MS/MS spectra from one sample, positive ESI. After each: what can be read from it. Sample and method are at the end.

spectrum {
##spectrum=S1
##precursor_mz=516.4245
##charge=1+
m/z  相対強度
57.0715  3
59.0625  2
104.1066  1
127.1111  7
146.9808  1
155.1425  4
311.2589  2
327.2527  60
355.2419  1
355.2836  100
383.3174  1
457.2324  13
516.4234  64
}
Ion C29H58NO6+, likely [M+NH4]+ of C29H54O6; structure open. Likely class: Glycerolipids. Confidence 0.99. It comes off at 1.1 min.
Assigned peaks: 127.1111 C8H15O+ | 155.1425 C10H19O+ | 327.2527 C19H35O4+ | 355.2836 C21H39O4+ | 516.4234 C29H58NO6+ (precursor)

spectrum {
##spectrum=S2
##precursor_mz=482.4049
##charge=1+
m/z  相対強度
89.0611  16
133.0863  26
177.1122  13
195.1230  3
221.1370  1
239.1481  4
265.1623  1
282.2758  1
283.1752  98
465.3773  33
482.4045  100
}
Ion C25H56NO7+, likely [M+NH4]+ of C25H52O7; structure open. Likely class: Organooxygen compounds. Confidence 0.94. It comes off at 2.1 min.
Assigned peaks: 283.1752 C12H27O7+ | 465.3773 C25H53O7+ (NH3 lost) | 482.4045 C25H56NO7+ (precursor)
Ranked candidates for C25H52O7 [M+NH4]+: 0.22 CCCCCCCCCCCCCOCCOCCOCCOCCOCCOCCO | 0.10 CCCCCCCCCCCC(C)OCCOCCOCCOCCOCCOCCO (in silico) | 0.68 none of these

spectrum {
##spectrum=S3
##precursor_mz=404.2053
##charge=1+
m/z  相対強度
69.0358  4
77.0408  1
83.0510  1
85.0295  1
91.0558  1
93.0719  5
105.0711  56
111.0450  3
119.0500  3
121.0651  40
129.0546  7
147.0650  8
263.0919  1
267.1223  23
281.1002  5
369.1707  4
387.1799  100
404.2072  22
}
Ion C22H30NO6+, likely [M+NH4]+ of C22H26O6; structure open. Confidence 0.99. It comes off at 0.5 min.
Assigned peaks: 105.0711 C8H9+ | 121.0651 C8H9O+ | 129.0546 C6H9O3+ | 147.0650 C6H11O4+ | 267.1223 C14H19O5+ | 369.1707 C22H25O5+ (H2O + NH3 lost) | 387.1799 C22H27O6+ (NH3 lost) | 404.2072 C22H30NO6+ (precursor)
Ranked candidates for C22H26O6 [M+NH4]+: 0.47 Cc1ccc(C2OC3COC(c4ccc(C)cc4)OC3C(C(O)CO)O2)cc1 | 0.06 Cc1cccc(C2OC3COC(c4cccc(C)c4)OC3C(C(O)CO)O2)c1 | 0.05 Cc1ccccc1C1OC2COC(c3ccccc3C)OC2C(C(O)CO)O1 | 0.04 Cc1ccc(C2OCC(C3OC(c4ccc(C)cc4)OC3C(O)CO)O2)cc1 | 0.38 none of these

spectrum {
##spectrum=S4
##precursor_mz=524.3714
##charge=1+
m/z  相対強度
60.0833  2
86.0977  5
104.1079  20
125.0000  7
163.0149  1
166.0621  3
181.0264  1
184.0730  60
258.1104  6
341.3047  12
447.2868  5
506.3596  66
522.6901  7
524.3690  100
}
Lipid: LPC 18:0 (C26H54NO7P, [M+H]+). It comes off at 2.3 min.
Assigned peaks: 86.0977 C5H12N+ | 104.1079 C5H14NO+ | 125.0000 C2H6O4P+ | 166.0621 C5H13NO3P+ | 184.0730 C5H15NO4P+ | 258.1104 C8H21NO6P+ | 341.3047 C21H41O3+ | 447.2868 C23H44O6P+ (C3H11NO lost) | 506.3596 C26H53NO6P+ (H2O lost) | 524.3690 C26H55NO7P+ (precursor)

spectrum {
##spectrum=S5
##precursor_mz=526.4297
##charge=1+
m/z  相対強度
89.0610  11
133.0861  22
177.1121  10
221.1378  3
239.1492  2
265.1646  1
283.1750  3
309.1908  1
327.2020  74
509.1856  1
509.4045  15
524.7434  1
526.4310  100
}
Ion C27H60NO8+, likely [M+NH4]+ of C27H56O8; structure open. Likely class: Organooxygen compounds. Confidence 0.92. It comes off at 2.0 min.
Assigned peaks: 283.1750 C12H27O7+ | 327.2020 C14H31O8+ | 509.4045 C27H57O8+ (NH3 lost) | 526.4310 C27H60NO8+ (precursor)

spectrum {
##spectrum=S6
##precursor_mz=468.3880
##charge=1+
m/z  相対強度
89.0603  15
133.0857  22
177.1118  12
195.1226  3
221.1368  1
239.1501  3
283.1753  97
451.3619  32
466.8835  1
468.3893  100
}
Ion C24H54NO7+, likely [M+NH4]+ of C24H50O7; structure open. Likely class: Organooxygen compounds. Confidence 0.98. It comes off at 1.7 min.
Assigned peaks: 283.1753 C12H27O7+ | 451.3619 C24H51O7+ (NH3 lost) | 468.3893 C24H54NO7+ (precursor)
Ranked candidates for C24H50O7 [M+NH4]+: 0.45 Hexaethylene glycol monododecyl ether, CCCCCCCCCCCCOCCOCCOCCOCCOCCOCCO | 0.04 CCCCCCCCCCC(C)OCCOCCOCCOCCOCCOCCO (in silico) | 0.03 CCCCCCCC(CCCC)OCCOCCOCCOCCOCCOCCO | 0.48 none of these

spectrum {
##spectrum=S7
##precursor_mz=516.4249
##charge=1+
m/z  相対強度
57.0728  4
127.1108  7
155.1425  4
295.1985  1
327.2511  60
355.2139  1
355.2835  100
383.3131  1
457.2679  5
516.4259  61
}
Ion C29H58NO6+, likely [M+NH4]+ of C29H54O6; structure open. Likely class: Glycerolipids. Confidence 0.99. It comes off at 2.2 min.
Assigned peaks: 127.1108 C8H15O+ | 327.2511 C19H35O4+ | 355.2835 C21H39O4+ | 516.4259 C29H58NO6+ (precursor)

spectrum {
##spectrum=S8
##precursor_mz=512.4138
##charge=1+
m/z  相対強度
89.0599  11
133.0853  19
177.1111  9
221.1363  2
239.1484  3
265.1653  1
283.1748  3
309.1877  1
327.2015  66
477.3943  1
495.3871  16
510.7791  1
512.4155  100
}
Ion C26H58NO8+, likely [M+NH4]+ of C26H54O8; structure open. Likely class: Organooxygen compounds. Confidence 0.97. It comes off at 1.7 min.
Assigned peaks: 89.0599 C4H9O2+ | 133.0853 C6H13O3+ | 177.1111 C8H17O4+ | 283.1748 C12H27O7+ | 327.2015 C14H31O8+ | 495.3871 C26H55O8+ (NH3 lost) | 512.4155 C26H58NO8+ (precursor)
Ranked candidates for C26H54O8 [M+NH4]+: 0.18 Dodecylheptaglycol, CCCCCCCCCCCCOCCOCCOCCOCCOCCOCCOCCO | 0.07 CCCCCCCCCCC(C)OCCOCCOCCOCCOCCOCCOCCO (in silico) | 0.06 CCCCCCCC(CCCC)OCCOCCOCCOCCOCCOCCOCCO | 0.69 none of these

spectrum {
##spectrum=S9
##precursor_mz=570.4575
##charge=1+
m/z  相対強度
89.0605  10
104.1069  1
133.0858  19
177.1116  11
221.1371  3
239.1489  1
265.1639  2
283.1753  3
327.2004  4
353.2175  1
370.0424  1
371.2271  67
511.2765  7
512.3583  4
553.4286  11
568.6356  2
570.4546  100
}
Ion C29H64NO9+, likely [M+NH4]+ of C29H60O9; structure open. Likely class: Organooxygen compounds. Confidence 0.96. It comes off at 2.0 min.
Assigned peaks: 89.0605 C4H9O2+ | 133.0858 C6H13O3+ | 177.1116 C8H17O4+ | 221.1371 C10H21O5+ | 283.1753 C12H27O7+ | 327.2004 C14H31O8+ | 371.2271 C16H35O9+ | 553.4286 C29H61O9+ (NH3 lost) | 570.4546 C29H64NO9+ (precursor)
Ranked candidates for C29H60O9 [M+NH4]+: 0.23 CCCCCCCCCCCC(C)OCCOCCOCCOCCOCCOCCOCCOCCO | 0.06 CCCCCCCCCCCCCOCCOCCOCCOCCOCCOCCOCCOCCO | 0.03 CCCCCCC(CCCCCC)OCCOCCOCCOCCOCCOCCOCCOCCO (in silico) | 0.68 none of these

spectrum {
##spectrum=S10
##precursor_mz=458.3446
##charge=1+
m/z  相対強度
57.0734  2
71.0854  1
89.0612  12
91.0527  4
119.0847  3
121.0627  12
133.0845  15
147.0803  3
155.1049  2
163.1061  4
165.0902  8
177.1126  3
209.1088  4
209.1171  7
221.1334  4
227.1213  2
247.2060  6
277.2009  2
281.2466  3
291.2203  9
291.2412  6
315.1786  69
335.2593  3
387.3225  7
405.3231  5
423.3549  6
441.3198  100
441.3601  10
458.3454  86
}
Ion C25H48NO6+, likely [M+NH4]+ of C25H44O6; structure open. Likely class: Benzene and substituted derivatives. Confidence 0.96. It comes off at 1.6 min.
Assigned peaks: 165.0902 C10H13O2+ | 209.1171 C12H17O3+ | 221.1334 C17H17+ | 247.2060 C17H27O+ | 315.1786 C16H27O6+ | 405.3231 C22H45O6+ (C3H3N lost) | 441.3198 C25H45O6+ (NH3 lost) | 458.3454 C25H48NO6+ (precursor)
Ranked candidates for C25H44O6 [M+NH4]+: 0.50 CCCCCCC(C)(C)c1ccc(OCCOCCOCCOCCOCCO)cc1 | 0.06 CCCCCCCCCc1ccc(OCCOCCOCCOCCOCCO)cc1 | 0.04 CCC(C)CCC(CC)c1ccc(OCCOCCOCCOCCOCCO)cc1 | 0.04 CCCCCC(C)(CC)c1ccc(OCCOCCOCCOCCOCCO)cc1 | 0.36 none of these

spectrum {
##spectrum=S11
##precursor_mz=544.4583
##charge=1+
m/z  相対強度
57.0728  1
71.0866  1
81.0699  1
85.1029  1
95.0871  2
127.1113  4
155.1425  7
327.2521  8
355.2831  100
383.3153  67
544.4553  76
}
Ion C31H62NO6+, likely [M+NH4]+ of C31H58O6; structure open. Likely class: Glycerolipids. Confidence 0.99. It comes off at 0.1 min.
Assigned peaks: 127.1113 C8H15O+ | 155.1425 C10H19O+ | 327.2521 C19H35O4+ | 355.2831 C21H39O4+ | 383.3153 C23H43O4+ | 544.4553 C31H62NO6+ (precursor)

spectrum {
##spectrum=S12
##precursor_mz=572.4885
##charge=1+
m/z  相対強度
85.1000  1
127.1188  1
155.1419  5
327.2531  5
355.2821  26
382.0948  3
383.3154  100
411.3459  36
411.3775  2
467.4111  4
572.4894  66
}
Level 3: TG 30:0 | C33H62O6 | [M+NH4]+. It comes off at 0.2 min.
Assigned peaks: 327.2531 C19H35O4+ | 355.2821 C21H39O4+ | 383.3154 C23H43O4+ | 411.3459 C25H47O4+ | 467.4111 C29H55O4+ | 572.4894 C33H66NO6+ (precursor)

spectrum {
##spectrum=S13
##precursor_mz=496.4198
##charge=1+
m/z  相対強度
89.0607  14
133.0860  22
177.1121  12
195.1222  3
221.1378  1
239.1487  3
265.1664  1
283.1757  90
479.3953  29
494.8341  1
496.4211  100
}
Ion C26H58NO7+, likely [M+NH4]+ of C26H54O7; structure open. Likely class: Organooxygen compounds. Confidence 0.99. It comes off at 2.5 min.
Assigned peaks: 283.1757 C12H27O7+ | 479.3953 C26H55O7+ (NH3 lost) | 496.4211 C26H58NO7+ (precursor)
Ranked candidates for C26H54O7 [M+NH4]+: 0.30 3,6,9,12,15,18-Hexaoxadotriacontan-1-ol, CCCCCCCCCCCCCCOCCOCCOCCOCCOCCOCCO | 0.07 CCCCCCCCCCCCC(C)OCCOCCOCCOCCOCCOCCO (in silico) | 0.63 none of these

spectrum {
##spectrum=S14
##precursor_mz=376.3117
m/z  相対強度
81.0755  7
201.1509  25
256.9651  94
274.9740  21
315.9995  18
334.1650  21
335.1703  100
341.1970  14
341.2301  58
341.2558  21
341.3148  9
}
No annotation. It comes off at 1.9 min.

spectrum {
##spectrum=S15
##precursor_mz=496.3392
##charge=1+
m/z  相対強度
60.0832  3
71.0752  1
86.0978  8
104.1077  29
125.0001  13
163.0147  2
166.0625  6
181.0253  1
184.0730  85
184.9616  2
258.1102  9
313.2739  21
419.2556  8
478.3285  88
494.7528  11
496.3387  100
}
lysophosphatidylcholine; LPC 16:0; C24H50NO7P; [M+H]+. Branching and the place of the chain on the backbone are not determined. It comes off at 1.6 min.
Assigned peaks: 86.0978 C5H12N+ | 104.1077 C5H14NO+ | 125.0001 C2H6O4P+ | 166.0625 C5H13NO3P+ | 184.0730 C5H15NO4P+ | 258.1102 C8H21NO6P+ | 313.2739 C19H37O3+ | 419.2556 C21H40O6P+ (C3H11NO lost) | 478.3285 C24H49NO6P+ (H2O lost) | 496.3387 C24H51NO7P+ (precursor)

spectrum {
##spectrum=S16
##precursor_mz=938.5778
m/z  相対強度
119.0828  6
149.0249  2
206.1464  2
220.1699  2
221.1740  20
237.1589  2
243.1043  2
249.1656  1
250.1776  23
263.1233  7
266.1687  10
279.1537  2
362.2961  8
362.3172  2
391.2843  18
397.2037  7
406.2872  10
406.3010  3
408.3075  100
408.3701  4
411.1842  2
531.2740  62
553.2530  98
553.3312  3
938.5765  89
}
Not annotated. It comes off at 3.1 min.

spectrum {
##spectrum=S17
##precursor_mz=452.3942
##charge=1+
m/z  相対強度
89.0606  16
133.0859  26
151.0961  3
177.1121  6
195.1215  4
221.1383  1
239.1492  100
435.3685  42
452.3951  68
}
Ion C24H54NO6+, likely [M+NH4]+ of C24H50O6; structure open. Likely class: Organooxygen compounds. Confidence 0.98. It comes off at 2.6 min.
Assigned peaks: 239.1492 C10H23O6+ | 435.3685 C24H51O6+ (NH3 lost) | 452.3951 C24H54NO6+ (precursor)
Ranked candidates for C24H50O6 [M+NH4]+: 0.43 CCCCCCCCCCCCCCOCCOCCOCCOCCOCCO | 0.05 CCCCCCCCCCCCC(C)OCCOCCOCCOCCOCCO (in silico) | 0.52 none of these

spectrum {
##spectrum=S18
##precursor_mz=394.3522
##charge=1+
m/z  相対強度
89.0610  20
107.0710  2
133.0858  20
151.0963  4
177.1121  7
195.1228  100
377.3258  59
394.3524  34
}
Ion C21H48NO5+, likely [M+NH4]+ of C21H44O5; structure open. Likely class: Organooxygen compounds. Confidence 0.95. It comes off at 2.2 min.
Assigned peaks: 151.0963 C6H15O4+ | 195.1228 C8H19O5+ | 377.3258 C21H45O5+ (NH3 lost) | 394.3524 C21H48NO5+ (precursor)
Ranked candidates for C21H44O5 [M+NH4]+: 0.26 2-[2-[2-(2-tridecoxyethoxy)ethoxy]ethoxy]ethanol, CCCCCCCCCCCCCOCCOCCOCCOCCO | 0.03 2-[2-[2-[2-(11-methyldodecoxy)ethoxy]ethoxy]ethoxy]ethanol, CC(C)CCCCCCCCCCOCCOCCOCCOCCO | 0.71 none of these

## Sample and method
Study design: Human vitreous was collected during surgery from patients with different eye diseases and profiled for amino acids and lipids. The design compares diagnosis groups: epiretinal membrane, proliferative diabetic retinopathy and retinal detachment. No treatments were applied.
Sample: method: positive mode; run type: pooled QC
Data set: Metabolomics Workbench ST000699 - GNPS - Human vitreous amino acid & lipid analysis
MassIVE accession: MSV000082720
